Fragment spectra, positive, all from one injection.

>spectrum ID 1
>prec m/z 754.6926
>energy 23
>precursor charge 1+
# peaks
102.128   100
202.078   56
453.393   19 C28H53O4+
509.458   18
537.489   15 C34H65O4+
172.089   14 C12H12O+•
299.164   13
618.756   12
481.424   12 C30H57O4+
286.121   11
ID: Ion formula C46H92NO6+; adduct and structure open. Likely class: Glycerolipids. Observed at 670 s.

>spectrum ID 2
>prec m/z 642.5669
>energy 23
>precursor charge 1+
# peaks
453.393   100 C28H53O4+
202.078   90
481.424   82 C30H57O4+
102.128   77
425.363   71 C26H49O4+
397.331   40 C24H45O4+
369.301   23
191.107   22 C12H15O2+
91.989   19
524.168   18
98.057   18
325.181   18
175.841   17
469.095   17
209.881   17
123.924   16
ID: Ion formula C38H76NO6+; adduct and structure open. Likely class: Glycerolipids. Observed at 670 s.

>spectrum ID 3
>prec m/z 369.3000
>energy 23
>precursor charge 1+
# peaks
369.300   100 precursor
127.112   23 C8H15O+
57.070   12 C4H9+
81.070   8 C6H9+
99.080   4 C6H11O+
109.101   3 C8H13+
202.077   3
327.078   1
145.122   1 C8H17O2+
67.054   1 C5H7+
299.064   1
62.928   1
179.798   1
ID: Ion formula C22H41O4+; adduct and structure open. Likely class: Fatty Acyls. Observed at 670 s.

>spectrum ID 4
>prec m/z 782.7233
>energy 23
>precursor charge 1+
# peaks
102.128   100
481.424   83 C30H57O4+
202.077   77
537.486   76
593.551   65 C38H73O4+
509.457   63 C32H61O4+
565.519   43 C36H69O4+
621.583   43 C40H77O4+
723.495   25
184.074   22 C9H12O4+•
134.068   14
ID: Ion formula C48H96NO6+; adduct and structure open. Likely class: Glycerolipids. Observed at 672 s.

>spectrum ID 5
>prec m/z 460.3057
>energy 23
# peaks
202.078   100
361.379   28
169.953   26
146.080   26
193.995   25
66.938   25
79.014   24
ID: Not annotated. Observed at 672 s.

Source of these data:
Species: Homo sapiens
Acquired on: Thermo Orbitrap Exploris 240
Study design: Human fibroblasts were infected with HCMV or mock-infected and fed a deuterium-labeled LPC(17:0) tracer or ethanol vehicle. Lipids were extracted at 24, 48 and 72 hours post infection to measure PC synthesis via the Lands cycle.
Run details: time: 24 hours post infection; treatment: HCMV infection (TB40/E-GFP); material: cultured fibroblast cells; strain: HFF-hTERT fibroblasts
Data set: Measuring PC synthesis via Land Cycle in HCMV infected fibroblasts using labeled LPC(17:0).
